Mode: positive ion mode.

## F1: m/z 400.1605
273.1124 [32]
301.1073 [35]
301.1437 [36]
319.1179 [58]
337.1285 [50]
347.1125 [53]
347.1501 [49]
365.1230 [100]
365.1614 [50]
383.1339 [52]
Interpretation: Fragment formulas: 383.1339 C18H23O9+, 365.1230 C18H21O8+, 347.1125 C18H19O7+, 319.1179 C17H19O6+. Ion C18H26NO9+, likely [M+NH4]+ of C18H22O9; structure open. Eluted at 4.2 min.

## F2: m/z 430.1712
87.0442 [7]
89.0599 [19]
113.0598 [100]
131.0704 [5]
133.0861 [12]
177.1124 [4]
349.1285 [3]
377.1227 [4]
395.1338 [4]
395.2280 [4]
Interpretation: Fragment formulas: 113.0598 C6H9O2+, 89.0599 C4H9O2+. Ion C19H28NO10+, likely [M+NH4]+ of C19H24O10; structure open. Eluted at 4.2 min.

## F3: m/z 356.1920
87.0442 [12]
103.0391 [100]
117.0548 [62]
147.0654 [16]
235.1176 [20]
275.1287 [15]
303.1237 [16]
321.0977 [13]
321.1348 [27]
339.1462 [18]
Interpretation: Main product ions: 235.1176 C10H19O6+, 117.0548 C5H9O3+, 103.0391 C4H7O3+. Ion C14H30NO9+, likely [M+NH4]+ of C14H26O9; structure open. Class: Carboxylic acids and derivatives. Eluted at 4.2 min.
Structure candidates for C14H26O9 [M+NH4]+, most likely first: COC(=O)COCCOCCOCCOCCOCC(=O)OC, p=0.12; O=C(O)CCOCCOCCOCCOCCOCCC(=O)O, p=0.03; something else, p=0.85

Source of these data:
Source given for the study: Ocean Environmental Samples
Acquired on: Q Exactive
Method: Q Exactive
Study: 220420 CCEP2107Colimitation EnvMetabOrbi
Keywords: Ocean
